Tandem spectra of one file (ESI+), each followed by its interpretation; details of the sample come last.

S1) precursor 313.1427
313.1447 <100>(C19H21O4+ precursor) 253.1579 <97> 91.0537 <87>(C7H7+) 149.0229 <57>(C8H5O3+) 281.1529 <48> 239.1428 <40>(C17H19O+ (C2H2O3 lost)) 253.1216 <40>(C17H17O2+ (C2H4O2 lost)) 295.1677 <35> 271.1683 <27> 211.1473 <23>(C16H19+) 267.1738 <22> 225.1257 <21>(C16H17O+ (C3H4O3 lost)) 285.1831 <20> 239.1770 <19> 281.1164 <18>(C18H17O3+ (CH4O lost)) 253.1939 <18> 267.1367 <17>(C18H19O2+ (CH2O2 lost)) 211.1108 <17>(C15H15O+) 243.1379 <17>(C16H19O2+ (C3H2O2 lost)) 295.1303 <15> 307.0181 <15> 239.1046 <14>(C16H15O2+ (C3H6O2 lost)) 235.1477 <14>(C18H19+ (CH2O4 lost)) 257.1147 <13> 293.0008 <13> 303.0219 <13> 285.1475 <13>(C18H21O3+ (CO lost)) 225.1636 <12>(C17H21+ (C2O4 lost)) 221.1516 <9> 295.2038 <9> 183.1152 <9>(C14H15+) 266.1011 <9> 185.0958 <8>(C13H13O+) 213.1255 <8> 185.1304 <8> 298.1705 <8>
-> Ion formula C19H21O4+; adduct and structure open. (p = 1.00). Retention time: 9.7 min.

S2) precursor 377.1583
377.1572 <100>(C20H25O7+ precursor) 299.1268 <17>(C18H19O4+ (C2H6O3 lost)) 317.1381 <17>(C18H21O5+ (C2H4O2 lost)) 359.1482 <15>(C20H23O6+ (H2O lost)) 271.1324 <12>(C17H19O3+) 331.1537 <12>(C19H23O5+ (CH2O2 lost)) 257.1163 <11>(C16H17O3+) 345.1345 <10> 285.1109 <10>(C17H17O4+ (C3H8O3 lost)) 313.1425 <9>(C19H21O4+ (CH2O2 + H2O lost)) 303.1224 <8>(C17H19O5+ (C3H6O2 lost)) 229.1215 <7>(C15H17O2+) 253.1219 <6>(C17H17O2+) 285.1426 <6> 281.1161 <6>(C18H17O3+ (C2H8O4 lost)) 239.1065 <6>(C16H15O2+) 327.1213 <6>(C19H19O5+ (CH6O2 lost)) 289.1432 <6>(C17H21O4+ (C3H4O3 lost)) 243.1008 <6>(C15H15O3+) 359.1843 <6> 299.1628 <5>(C19H23O3+ (CH2O4 lost)) 271.0944 <5>(C16H15O4+) 341.1367 <5>(C20H21O5+ (2 H2O lost)) 275.1268 <5>(C16H19O4+) 215.1061 <5>(C14H15O2+) 317.1032 <5> 313.1064 <4>(C18H17O5+ (C2H8O2 lost)) 313.1774 <4> 243.1369 <4>(C16H19O2+) 257.1520 <4>(C17H21O2+) 331.1893 <4> 241.1218 <4>(C16H17O2+) 229.0856 <4>(C14H13O3+) 211.1110 <4>(C15H15O+) 289.1038 <4> 299.0906 <4>(C17H15O5+ (C3H10O2 lost))
-> Ion C20H25O7+, likely [M+H]+ of C20H24O7; structure open. (p = 0.80). Retention time: 6.0 min.

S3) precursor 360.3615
360.3609 <100>(C25H46N+ precursor) 268.2987 <10>(C18H38N+ (C7H8 lost)) 91.0536 <4>(C7H7+) 119.0845 <1>(C9H11+) 311.1636 <1> 279.1357 <1> 283.1683 <1>
-> [M]+ of C25H46N: Cetalkonium, CCCCCCCCCCCCCCCC[N+](C)(C)Cc1ccccc1, or an isomer much like it. Class: Benzene and substituted derivatives. (p = 0.94). Retention time: 9.7 min.
Ranked candidates for C25H46N [M]+: Cetalkonium, CCCCCCCCCCCCCCCC[N+](C)(C)Cc1ccccc1, p=94%; something else, p=6%

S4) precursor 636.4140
89.0591 <100>(C4H9O2+) 133.0854 <95>(C6H13O3+) 177.1116 <18>(C8H17O4+) 87.0435 <12>(C4H7O2+) 107.0696 <10>(C4H11O3+) 131.0686 <5> 90.0621 <5> 233.8813 <3> 221.1365 <3> 382.8947 <3> 619.5184 <3> 128.1237 <3> 449.1542 <3> 514.4032 <3> 58.9330 <3> 242.1129 <3> 314.1131 <3> 134.0054 <3> 102.0538 <3> 602.4979 <2> 102.1220 <2> 51.0807 <2>
-> Ion C28H62NO14+, likely [M+NH4]+ of C28H58O14; structure open. (p = 0.92). Retention time: 4.1 min.
Ranked candidates for C28H58O14 [M+NH4]+: CCOCCOCCOCCOCCOCCOCCOCCOCCOCCOCCOCCOCCOCCO, p=19%; OCCOCCOCCOCCOCCOCCOCCCCOCCOCCOCCOCCOCCOCCO (in silico), p=13%; something else, p=68%

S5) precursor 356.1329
324.1077 <100>(C15H18NO7+ (CH4O lost)) 338.1234 <95>(C16H20NO7+ (H2O lost)) 310.1282 <72>(C15H20NO6+ (CH2O2 lost)) 338.1597 <72> 278.1012 <61>(C14H16NO5+ (C2H6O3 lost)) 306.0969 <61>(C15H16NO6+ (CH6O2 lost)) 296.1122 <56>(C14H18NO6+ (C2H4O2 lost)) 292.1181 <45> 356.1332 <40>(C16H22NO8+ precursor) 324.1441 <32> 320.1128 <32>(C16H18NO6+ (2 H2O lost)) 250.1062 <31>(C13H16NO4+) 282.0963 <29>(C13H16NO6+ (C3H6O2 lost)) 282.1332 <27>(C14H20NO5+ (C2H2O3 lost)) 320.1491 <26> 338.1981 <24> 296.1487 <23> 306.1329 <22> 264.1234 <21> 260.0894 <21> 278.1405 <20> 234.1121 <18>(C13H16NO3+) 264.0843 <18> 310.1652 <17> 236.0909 <16>(C12H14NO4+) 292.1539 <16> 246.1127 <15> 321.1334 <14> 339.1073 <14>(C16H19O8+ (NH3 lost)) 232.0966 <14>(C13H14NO3+) 117.0539 <14>(C5H9O3+) 208.0963 <14>(C11H14NO3+) 196.0957 <14>(C10H14NO3+) 294.1330 <12>(C15H20NO5+ (CH2O3 lost)) 274.1060 <12>(C15H16NO4+ (CH6O4 lost)) 249.1120 <12>(C14H17O4+)
-> Ion formula C16H22NO8+; adduct and structure open. (p = 0.99). Retention time: 3.4 min.

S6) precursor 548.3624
133.0853 <100>(C6H13O3+) 89.0591 <93>(C4H9O2+) 177.1114 <19>(C8H17O4+) 107.0697 <9>(C4H11O3+) 87.0436 <8>(C4H7O2+) 131.0700 <7>(C6H11O3+) 516.2083 <7> 530.2473 <6> 134.0889 <5> 531.2117 <5> 530.1830 <5> 175.0960 <4> 130.0858 <3> 90.0622 <3> 221.1384 <3> 206.0822 <2> 386.1306 <2>
-> Ion C24H54NO12+, likely [M+NH4]+ of C24H50O12; structure open. Class: Organooxygen compounds. (p = 0.92). Retention time: 3.8 min.
Ranked candidates for C24H50O12 [M+NH4]+: CCOCCOCCOCCOCCOCCOCCOCCOCCOCCOCCOCCO (in silico), p=13%; something else, p=87%

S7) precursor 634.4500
133.0854 <100>(C6H13O3+) 291.2305 <89>(C19H31O2+) 89.0591 <88>(C4H9O2+) 247.2047 <74>(C17H27O+) 121.0643 <25>(C8H9O+) 165.0903 <24>(C10H13O2+) 177.1112 <23>(C8H17O4+) 71.0850 <21>(C5H11+) 147.0796 <16>(C10H11O+) 85.1004 <16>(C6H13+) 87.0435 <15>(C4H7O2+) 209.1161 <14>(C12H17O3+) 149.0956 <12>(C10H13O+) 107.0701 <10>(C4H11O3+) 130.0854 <8> 273.2210 <8>(C19H29O+) 193.1218 <8>(C12H17O2+) 163.1110 <8>(C11H15O+) 191.1058 <6>(C12H15O2+) 131.0698 <6>(C6H11O3+) 289.2514 <5>(C20H33O+) 151.0949 <3> 167.1059 <3> 161.0945 <3> 354.4333 <3> 192.1880 <3> 543.5593 <3> 442.1909 <3> 182.0579 <3> 450.0388 <3> 243.1034 <3> 335.2579 <3> 90.9921 <3> 195.9359 <3> 192.9903 <3> 167.1964 <2>
-> Ion formula C33H64NO10+; adduct and structure open. (p = 1.00). Retention time: 9.9 min.

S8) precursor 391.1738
391.1744 <100>(C21H27O7+ precursor) 331.1537 <24>(C19H23O5+ (C2H4O2 lost)) 313.1426 <19>(C19H21O4+ (C2H6O3 lost)) 359.1482 <14>(C20H23O6+ (CH4O lost)) 299.1273 <12>(C18H19O4+ (C3H8O3 lost)) 373.1627 <12>(C21H25O6+ (H2O lost)) 285.1477 <11>(C18H21O3+) 271.1317 <11>(C17H19O3+) 149.0226 <11>(C8H5O3+) 345.1692 <9>(C20H25O5+ (CH2O2 lost)) 317.1387 <8> 285.1119 <7>(C17H17O4+) 253.1217 <7>(C17H17O2+) 341.1378 <7>(C20H21O5+ (CH6O2 lost)) 267.1372 <6>(C18H19O2+) 257.1173 <6> 295.1318 <6>(C19H19O3+ (C2H8O4 lost)) 327.1582 <6>(C20H23O4+ (CH2O2 + H2O lost)) 331.1176 <6>(C18H19O6+ (C3H8O lost)) 299.1628 <5>(C19H23O3+ (C2H4O4 lost)) 281.1163 <5>(C18H17O3+) 373.2000 <5> 384.0007 <5> 313.1073 <5> 299.0914 <5> 257.1523 <5>(C17H21O2+) 239.1069 <5> 303.1582 <5>(C18H23O4+ (C3H4O3 lost)) 243.1364 <5>(C16H19O2+) 313.1778 <5>(C20H25O3+ (CH2O4 lost)) 225.1263 <4>(C16H17O+) 289.1418 <4>(C17H21O4+) 271.0935 <4> 243.1008 <4>(C15H15O3+) 355.1876 <4> 303.1239 <4>
-> Ion formula C21H27O7+; adduct and structure open. (p = 0.97). Retention time: 6.9 min.

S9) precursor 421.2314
421.2328 <100>(C18H39NaO7P+ precursor) 321.1424 <68>(C12H27NaO6P+) 146.9811 <29>(C2H5NaO4P+) 221.0540 <14>(C6H15NaO5P+) 203.0435 <9>(C6H13NaO4P+)
-> Level 3: related to the [M+Na]+ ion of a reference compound, CCCCOCCOP(=O)(OCCOCCCC)OCCOCCC(C)O, with -O (-15.9949 Da). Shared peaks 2, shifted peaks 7. Ion C18H39NaO7P+, neutral C18H39O7P. The scaffold is a hypothesis. Retention time: 9.6 min.

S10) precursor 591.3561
89.0590 <100>(C4H9O2+) 133.0852 <72>(C6H13O3+) 573.2197 <17> 87.0432 <16>(C4H7O2+) 559.1942 <12> 177.1119 <11>(C8H17O4+) 107.0700 <11>(C4H11O3+) 130.0855 <5> 131.0698 <5>(C6H11O3+) 527.1601 <4> 485.2215 <4> 559.9554 <4> 462.1365 <4> 481.1763 <4> 343.1271 <4> 109.1242 <4> 439.2484 <4> 67.0810 <4> 80.9437 <3> 50.0293 <3>
-> Best structure, with high confidence: HO-PEG13-OH, OCCOCCOCCOCCOCCOCCOCCOCCOCCOCCOCCOCCOCCO (C26H54O14, [M+H]+). (p = 0.94). Retention time: 4.1 min.
Ranked candidates for C26H54O14 [M+H]+: HO-PEG13-OH, OCCOCCOCCOCCOCCOCCOCCOCCOCCOCCOCCOCCOCCO, p=94%; something else, p=6%

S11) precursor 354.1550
354.1554 <100>(C17H24NO7+ precursor) 336.1432 <43>(C17H22NO6+ (H2O lost)) 336.1061 <27> 322.1278 <27>(C16H20NO6+ (CH4O lost)) 308.1137 <18> 336.1797 <15> 304.1172 <15>(C16H18NO5+ (CH6O2 lost)) 308.1418 <15> 322.0911 <15> 294.1324 <14>(C15H20NO5+ (C2H4O2 lost)) 276.1221 <12>(C15H18NO4+ (C2H6O3 lost)) 294.0962 <12>(C14H16NO6+ (C3H8O lost)) 318.1324 <11>(C17H20NO5+ (2 H2O lost)) 290.1014 <10>(C15H16NO5+ (C2H8O2 lost)) 276.0845 <9>(C14H14NO5+ (C3H10O2 lost)) 262.1055 <8>(C14H16NO4+ (C3H8O3 lost)) 290.1357 <8> 280.1172 <8>(C14H18NO5+ (C3H6O2 lost)) 248.0914 <8>(C13H14NO4+) 304.0807 <8> 318.0961 <7> 280.1535 <6>(C15H22NO4+ (C2H2O3 lost)) 264.1216 <5>(C14H18NO4+ (C3H6O3 lost)) 266.0987 <5> 234.1108 <5>(C13H16NO3+) 294.1694 <5> 292.1533 <4>(C16H22NO4+ (CH2O3 lost)) 248.1263 <4>(C14H18NO3+) 322.1628 <4> 318.1685 <4> 280.0794 <4>(C13H14NO6+ (C4H10O lost)) 258.1113 <4>(C15H16NO3+ (C2H8O4 lost)) 335.1603 <4> 206.0796 <4>(C11H12NO3+) 232.0949 <3>(C13H14NO3+) 250.1058 <3>(C13H16NO4+)
-> Ion formula C17H24NO7+; adduct and structure open. (p = 0.99). Retention time: 3.3 min.

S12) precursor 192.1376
192.1374 <100>(C12H18NO+ precursor) 119.0485 <28>(C8H7O+ (C4H11N lost)) 100.0751 <2>(C5H10NO+ (C7H8 lost))
-> Ion formula C12H18NO+; adduct and structure open. (p = 1.00). Retention time: 7.0 min.

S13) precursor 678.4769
133.0852 <100>(C6H13O3+) 89.0590 <93>(C4H9O2+) 291.2304 <90>(C19H31O2+) 247.2042 <61>(C17H27O+) 71.0850 <26>(C5H11+) 87.0433 <23>(C4H7O2+) 165.0901 <21>(C10H13O2+) 121.0644 <20>(C8H9O+) 85.1005 <19>(C6H13+) 147.0794 <17>(C10H11O+) 177.1111 <16>(C8H17O4+) 149.0953 <10>(C10H13O+) 130.0859 <9> 209.1154 <9>(C12H17O3+) 131.0695 <8>(C6H11O3+) 273.2216 <8> 107.0699 <7>(C4H11O3+) 191.1059 <6>(C12H15O2+) 163.1109 <6>(C11H15O+) 193.1217 <5>(C12H17O2+) 211.1324 <5>(C12H19O3+) 57.0700 <5>(C4H9+) 117.0903 <4> 175.0959 <4> 135.0803 <3> 503.5625 <3> 289.2527 <3> 246.1756 <3> 468.8257 <3> 640.7516 <3> 245.0648 <3> 487.8576 <3> 88.8952 <2> 167.1048 <2> 392.9599 <2> 92.0216 <2>
-> Ion formula C35H68NO11+; adduct and structure open. (p = 0.99). Retention time: 9.9 min.

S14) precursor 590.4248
133.0852 <100> 291.2305 <88>(C19H31O2+) 89.0591 <86> 247.2045 <59>(C17H27O+) 165.0903 <34>(C10H13O2+) 121.0640 <26>(C8H9O+) 177.1111 <25> 71.0849 <21>(C5H11+) 85.1007 <20>(C6H13+) 147.0797 <14>(C10H11O+) 209.1162 <11>(C12H17O3+) 87.0434 <11>(C4H7O2+) 130.0858 <8> 149.0957 <7>(C10H13O+) 107.0694 <6>(C4H11O3+) 131.0695 <6>(C6H11O3+) 273.2202 <6>(C19H29O+) 335.2573 <5> 57.0698 <5>(C4H9+) 163.1105 <5>(C11H15O+) 167.1049 <4> 135.0795 <4> 211.1326 <4> 191.1055 <3> 289.2527 <3> 447.2562 <3> 221.1371 <3> 175.0956 <3> 149.1166 <3>
-> Ion formula C31H60NO9+; adduct and structure open. (p = 1.00). Retention time: 9.9 min.

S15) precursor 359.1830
359.1819 <100>(C21H27O5+ precursor) 299.1624 <10>(C19H23O3+ (C2H4O2 lost)) 327.1570 <6>(C20H23O4+ (CH4O lost)) 285.1475 <4>(C18H21O3+ (C3H6O2 lost)) 299.1266 <4>(C18H19O4+ (C3H8O lost)) 281.1520 <4>(C19H21O2+ (C2H6O3 lost)) 267.1371 <3>(C18H19O2+ (C3H8O3 lost)) 313.1776 <3>(C20H25O3+ (CH2O2 lost)) 239.1412 <3>(C17H19O+) 341.1732 <3>(C21H25O4+ (H2O lost)) 271.1672 <3>(C18H23O2+ (C3H4O3 lost)) 299.1982 <3> 327.1932 <2> 285.1845 <2>(C19H25O2+ (C2H2O3 lost)) 341.2100 <2> 309.1465 <2>(C20H21O3+ (CH6O2 lost)) 257.1523 <2>(C17H21O2+) 253.1222 <2>(C17H17O2+) 253.1579 <2>(C18H21O+) 225.1268 <2>(C16H17O+) 327.1218 <2> 285.1095 <2> 211.1466 <2>(C16H19+) 239.1063 <2>(C16H15O2+) 313.2147 <2> 243.1370 <2>(C16H19O2+) 257.1149 <1> 241.1562 <1> 211.1096 <1> 267.0997 <1> 331.1906 <1> 271.1316 <1>(C17H19O3+ (C4H8O2 lost)) 229.1205 <1>(C15H17O2+) 295.1305 <1>(C19H19O3+ (C2H8O2 lost)) 241.1216 <1>(C16H17O2+) 281.1154 <1>(C18H17O3+ (C3H10O2 lost))
-> Ion formula C21H27O5+; adduct and structure open. (p = 1.00). Retention time: 8.9 min.

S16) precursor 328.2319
133.0853 <100>(C6H13O3+) 283.1741 <91>(C12H27O7+ (C2H7N lost)) 89.0591 <68>(C4H9O2+) 177.1113 <35>(C8H17O4+) 310.1280 <20> 310.1643 <11> 239.1480 <10>(C10H23O6+ (C4H11NO lost)) 310.0911 <9> 282.1330 <9> 195.1220 <8>(C8H19O5+) 292.1168 <8> 264.1221 <8> 296.1108 <7> 254.1376 <7> 107.0697 <7>(C4H11O3+) 184.1320 <6> 250.1065 <5> 151.0957 <5>(C6H15O4+) 145.0485 <5>(C6H9O4+) 264.0851 <5> 278.0996 <5> 268.1547 <4> 282.0963 <4> 292.1540 <4> 268.1171 <4> 266.1382 <4> 246.1113 <3> 236.1279 <3> 293.1008 <3> 238.1054 <3> 208.0956 <3> 254.1017 <3> 311.1109 <3> 292.0811 <3> 278.1378 <3> 218.0803 <3>
-> Ion C14H34NO7+, likely [M+NH4]+ of C14H30O7; structure open. (p = 0.94). Retention time: 2.6 min.

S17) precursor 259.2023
259.2005 <100>(C13H27N2O3+ precursor) 242.1741 <77>(C13H24NO3+ (NH3 lost)) 146.1169 <24>(C7H16NO2+) 114.0907 <13>(C6H12NO+) 227.1744 <5>(C12H23N2O2+ (CH4O lost)) 129.0904 <4>(C7H13O2+) 241.1901 <3>
-> Ion C13H27N2O3+, likely [M+H]+ of C13H26N2O3; structure open. Class: Fatty Acyls. (p = 1.00). Retention time: 3.0 min.
Ranked candidates for C13H26N2O3 [M+H]+: methyl 6-(6-aminohexanoylamino)hexanoate, COC(=O)CCCCCNC(=O)CCCCCN (in silico), p=21%; something else, p=79%

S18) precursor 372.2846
372.2840 <100>(C19H38N3O4+ precursor) 259.2007 <24>(C13H27N2O3+) 355.2577 <15>(C19H35N2O4+ (NH3 lost)) 242.1742 <11>(C13H24NO3+) 227.1743 <4>(C12H23N2O2+) 354.2735 <4>(C19H36N3O3+ (H2O lost)) 114.0907 <3>(C6H12NO+) 146.1169 <3>(C7H16NO2+) 340.2573 <2>(C18H34N3O3+ (CH4O lost)) 322.2463 <2>(C18H32N3O2+ (CH6O2 lost)) 209.1640 <2>(C12H21N2O+) 340.1352 <1> 355.1291 <1> 322.1289 <1> 354.1371 <1> 129.0901 <1> 340.0875 <1> 354.1915 <1> 241.1905 <1> 356.2626 <1> 260.2041 <1> 313.1155 <1> 327.1298 <1> 355.1703 <1> 312.1424 <1>
-> Ion C19H38N3O4+, likely [M+H]+ of C19H37N3O4; structure open. (p = 0.99). Retention time: 3.7 min.
Ranked candidates for C19H37N3O4 [M+H]+: COC(=O)CCCCCNC(=O)CCCCCNC(=O)CCCCCN (in silico), p=21%; something else, p=79%

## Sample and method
Source given for the study: environmental samples
Instrument: Q Exactive
Setting: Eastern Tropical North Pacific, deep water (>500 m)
Material: deep seawater dissolved organic matter
Project: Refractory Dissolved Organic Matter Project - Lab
